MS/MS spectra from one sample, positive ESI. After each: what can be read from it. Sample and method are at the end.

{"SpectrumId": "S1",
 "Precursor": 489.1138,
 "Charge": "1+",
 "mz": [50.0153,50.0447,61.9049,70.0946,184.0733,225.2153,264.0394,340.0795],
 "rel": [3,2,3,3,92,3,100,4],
 "label": ["","","","","C5H15NO4P+","","",""]}
Assignment: The ion is C14H27N4O11P2+. Class: Pyrimidine nucleotides. tR 8.5 min. Collision energy 35.

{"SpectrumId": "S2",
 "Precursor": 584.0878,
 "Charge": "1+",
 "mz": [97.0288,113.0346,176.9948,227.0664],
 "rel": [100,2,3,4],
 "label": ["C5H5O2+","C4H5N2O2+","C5H6O5P+","C9H11N2O5+"]}
Assignment: Putatively Uridine diphosphate glucose (C15H24N2O17P2, [M+NH4]+): O=c1ccn(C2OC(COP(=O)(O)OP(=O)(O)OC3OC(CO)C(O)C(O)C3O)C(O)C2O)c(=O)[nH]1 A positional isomer or stereoisomer could give the same spectrum. Compound class: Nucleosides, nucleotides, and analogues > Pyrimidine nucleotides. tR 9.4 min. Collision energy 35.

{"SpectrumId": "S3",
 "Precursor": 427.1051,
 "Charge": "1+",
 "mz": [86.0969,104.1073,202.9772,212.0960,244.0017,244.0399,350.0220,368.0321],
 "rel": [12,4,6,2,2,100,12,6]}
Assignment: Not annotated. tR 8.2 min. Collision energy 35.

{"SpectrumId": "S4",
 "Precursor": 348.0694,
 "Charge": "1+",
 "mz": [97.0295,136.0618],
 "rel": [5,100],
 "label": ["C5H5O2+","C5H6N5+ protonated adenine"]}
Assignment: adenosine 5'-monophosphate, Nc1ncnc2c1ncn2C1OC(COP(=O)(O)O)C(O)C1O; C10H14N5O7P, [M+H]+. No standard was run. Class: Purine nucleotides. tR 7.6 min. Collision energy 35.
Candidates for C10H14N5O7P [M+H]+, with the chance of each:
  0.90 adenosine 5'-monophosphate, Nc1ncnc2c1ncn2C1OC(COP(=O)(O)O)C(O)C1O
  0.10 none of these

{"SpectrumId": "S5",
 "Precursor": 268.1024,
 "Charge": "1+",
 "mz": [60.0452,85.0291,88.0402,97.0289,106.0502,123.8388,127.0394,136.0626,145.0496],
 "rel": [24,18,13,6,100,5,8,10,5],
 "label": ["C2H6NO+","C4H5O2+","C3H6NO2+","C5H5O2+","C3H8NO3+","","C6H7O3+","","C6H9O4+"]}
Assignment: Ion C9H18NO8+, likely [M+H]+ of C9H17NO8; structure open. tR 8.7 min. Collision energy 35.
Candidates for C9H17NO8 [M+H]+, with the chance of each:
  0.15 O-(alpha-mannosyl)-serine, NC(COC1OC(CO)C(O)C(O)C1O)C(=O)O
  0.15 O=C(O)C(CO)NC1OC(CO)C(O)C(O)C1O
  0.70 none of these

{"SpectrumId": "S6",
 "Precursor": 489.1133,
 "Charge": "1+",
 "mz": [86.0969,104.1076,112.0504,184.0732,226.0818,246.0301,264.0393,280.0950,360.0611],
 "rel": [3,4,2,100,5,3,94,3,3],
 "label": ["C5H12N+","C5H14NO+ choline","C4H6N3O+ (*n1ccc(N)nc1=O)","C5H15NO4P+ phosphocholine head group","C9H12N3O4+ (*CC1OC(n2ccc(N)nc2=O)C(O)C1O)","","","C10H19NO6P+",""]}
Assignment: [M+H]+ of Citicoline (C14H26N4O11P2); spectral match. O=c1nc(N)ccn1C1OC(COP(=O)(O)OP(=O)([O-])OCC[N+](C)(C)C)C(O)C1O. Compound class: Pyrimidine nucleotides. tR 8.2 min. Collision energy 35.

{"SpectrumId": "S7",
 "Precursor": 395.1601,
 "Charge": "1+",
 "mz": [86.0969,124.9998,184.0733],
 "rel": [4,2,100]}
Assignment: Unknown. tR 7.8 min. Collision energy 35.

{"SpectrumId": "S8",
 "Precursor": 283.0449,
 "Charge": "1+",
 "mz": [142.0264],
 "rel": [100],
 "label": ["C2H9NO4P+"]}
Assignment: The ion is C4H17N2O8P2+. tR 8.7 min. Collision energy 35.

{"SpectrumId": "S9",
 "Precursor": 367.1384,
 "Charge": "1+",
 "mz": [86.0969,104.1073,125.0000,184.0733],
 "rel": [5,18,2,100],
 "label": ["C5H12N+","C5H14NO+","","C5H15NO4P+"]}
Assignment: The ion is C10H29N2O8P2+. This ion alone may not settle the call. tR 8.1 min. Collision energy 35.

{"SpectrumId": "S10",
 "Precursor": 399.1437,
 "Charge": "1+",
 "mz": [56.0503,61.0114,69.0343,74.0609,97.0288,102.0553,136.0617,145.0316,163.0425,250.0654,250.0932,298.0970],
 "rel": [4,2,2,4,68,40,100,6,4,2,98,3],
 "label": ["C3H6N+","C2H5S+","C4H5O+","C3H8NO+","C5H5O2+","C4H8NO2+","C5H6N5+ protonated adenine","C6H9O2S+","C6H11O3S+","","C10H12N5O3+ (*CC1OC(n2cnc3c(N)ncnc32)C(O)C1O)","C11H16N5O3S+"]}
Assignment: Neutral formula C15H22N6O5S ([M+H]+); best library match S-adenosyl-L-methionine, SMILES C[S+](CCC(N)C(=O)[O-])CC1OC(n2cnc3c(N)ncnc32)C(O)C1O. Class: 5-deoxyribonucleosides. tR 8.8 min. Collision energy 35.

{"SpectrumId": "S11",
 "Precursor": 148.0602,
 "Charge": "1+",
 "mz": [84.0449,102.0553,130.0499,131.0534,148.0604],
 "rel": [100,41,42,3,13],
 "label": ["C4H6NO+ (CH2O2 + H2O lost)","C4H8NO2+ (CH2O2 lost)","C5H8NO3+ (H2O lost)","","C5H10NO4+ precursor"]}
Assignment: Neutral formula C5H9NO4 ([M+H]+); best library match glutamic acid, SMILES NC(CCC(=O)O)C(=O)O. Class: Organic acids and derivatives / Carboxylic acids and derivatives. tR 7.8 min. Collision energy 35.

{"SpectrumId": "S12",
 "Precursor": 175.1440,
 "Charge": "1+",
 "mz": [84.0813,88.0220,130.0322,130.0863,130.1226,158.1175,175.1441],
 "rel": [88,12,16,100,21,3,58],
 "label": ["C5H10N+ (C3H9NO2 lost)","","","C6H12NO2+ (C2H7N lost)","C7H16NO+ (CH3NO lost)","","C8H19N2O2+ precursor"]}
Assignment: Ion C8H19N2O2+, likely [M+H]+ of C8H18N2O2; structure open. Class: Carboxylic acids and derivatives. tR 9.8 min. Collision energy 35.
Candidates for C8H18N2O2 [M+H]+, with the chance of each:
  0.38 N6,N6-Dimethyllysine, CN(C)CCCCC(N)C(=O)O
  0.05 2-amino-6-(ethylamino)hexanoic acid, CCNCCCCC(N)C(=O)O
  0.57 none of these

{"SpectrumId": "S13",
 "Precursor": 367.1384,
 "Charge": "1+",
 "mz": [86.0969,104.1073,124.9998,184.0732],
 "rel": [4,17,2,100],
 "label": ["","C5H14NO+","","C5H15NO4P+"]}
Assignment: The ion is C10H29N2O8P2+. This ion alone may not settle the call. tR 7.7 min. Collision energy 35.

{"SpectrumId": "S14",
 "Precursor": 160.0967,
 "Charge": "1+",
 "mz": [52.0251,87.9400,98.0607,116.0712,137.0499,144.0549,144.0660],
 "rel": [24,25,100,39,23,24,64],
 "label": ["","","C5H8NO+ (C2H6O2 lost)","C5H10NO2+ (C2H4O lost)","","","C6H10NO3+ (CH4 lost)"]}
Assignment: The ion is C7H14NO3+. tR 9.4 min. Collision energy 35.

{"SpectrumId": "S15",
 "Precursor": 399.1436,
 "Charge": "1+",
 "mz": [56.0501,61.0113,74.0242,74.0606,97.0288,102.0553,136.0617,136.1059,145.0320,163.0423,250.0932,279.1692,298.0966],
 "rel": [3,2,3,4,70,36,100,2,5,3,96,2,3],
 "label": ["C3H6N+","C2H5S+","","C3H8NO+","C5H5O2+","C4H8NO2+","C5H6N5+ protonated adenine","","","","C10H12N5O3+ (*CC1OC(n2cnc3c(N)ncnc32)C(O)C1O)","",""]}
Assignment: Neutral formula C15H22N6O5S ([M+H]+); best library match S-adenosyl-L-methionine, SMILES C[S+](CCC(N)C(=O)[O-])CC1OC(n2cnc3c(N)ncnc32)C(O)C1O. (Nucleosides, nucleotides, and analogues / 5-deoxyribonucleosides). tR 8.4 min. Collision energy 35.

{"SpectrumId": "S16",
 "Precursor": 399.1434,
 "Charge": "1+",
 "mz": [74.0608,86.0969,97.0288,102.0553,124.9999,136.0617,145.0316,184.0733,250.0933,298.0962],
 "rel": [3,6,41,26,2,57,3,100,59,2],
 "label": ["","C5H12N+","C5H5O2+","C4H8NO2+","","C5H6N5+","","","C10H12N5O3+",""]}
Assignment: Ion C15H23N6O5S+; neutral C15H22N6O5S, RDBE 8; structure open. tR 8.0 min. Collision energy 35.

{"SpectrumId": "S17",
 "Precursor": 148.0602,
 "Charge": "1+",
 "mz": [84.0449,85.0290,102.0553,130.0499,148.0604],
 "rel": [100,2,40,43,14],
 "label": ["C4H6NO+ (CH2O2 + H2O lost)","C4H5O2+ (CH5NO2 lost)","C4H8NO2+ (CH2O2 lost)","C5H8NO3+ (H2O lost)","C5H10NO4+ precursor"]}
Assignment: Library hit: glutamic acid; C5H9NO4; [M+H]+; NC(CCC(=O)O)C(=O)O. Compound class: Organic acids and derivatives > Carboxylic acids and derivatives. tR 8.1 min. Collision energy 35.

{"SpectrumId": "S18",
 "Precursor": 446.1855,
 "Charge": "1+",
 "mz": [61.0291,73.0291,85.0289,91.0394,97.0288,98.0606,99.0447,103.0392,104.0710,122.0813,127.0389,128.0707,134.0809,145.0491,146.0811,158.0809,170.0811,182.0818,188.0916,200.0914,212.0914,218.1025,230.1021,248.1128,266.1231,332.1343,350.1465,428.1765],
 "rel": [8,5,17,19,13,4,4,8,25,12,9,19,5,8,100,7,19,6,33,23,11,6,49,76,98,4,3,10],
 "label": ["C2H5O2+","C3H5O2+","C4H5O2+","C3H7O3+","C5H5O2+","","","C4H7O3+","C4H10NO2+","C4H12NO3+","C6H7O3+","C6H10NO2+","C5H12NO3+","C6H9O4+","C6H12NO3+","C7H12NO3+","C8H12NO3+","C9H12NO3+","C8H14NO4+","C9H14NO4+","C10H14NO4+","C9H16NO5+","C10H16NO5+","C10H18NO6+","C10H20NO7+","","","C16H30NO12+ (H2O lost)"]}
Assignment: The ion is C16H32NO13+. Class: Organooxygen compounds. tR 7.7 min. Collision energy 35.

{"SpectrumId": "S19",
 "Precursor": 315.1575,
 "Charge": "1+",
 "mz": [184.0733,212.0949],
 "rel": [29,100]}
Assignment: No annotation. tR 7.8 min. Collision energy 35.

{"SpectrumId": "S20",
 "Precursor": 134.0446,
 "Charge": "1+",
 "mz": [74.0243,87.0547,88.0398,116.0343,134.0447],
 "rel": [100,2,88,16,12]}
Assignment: No annotation. tR 8.1 min. Collision energy 35.

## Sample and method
Source: Mus musculus
Acquired on: Thermo Q Exactive Orbitrap
Preparation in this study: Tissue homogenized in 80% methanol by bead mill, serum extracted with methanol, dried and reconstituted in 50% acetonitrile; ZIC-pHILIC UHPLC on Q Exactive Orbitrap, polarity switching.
Run details: material: fetal brain; genotype: wild type dam; time: embryonic day 12; treatment: 13C-glucose infusion of dam for 3 hours; health: normal pregnancy (euglycemic)
Data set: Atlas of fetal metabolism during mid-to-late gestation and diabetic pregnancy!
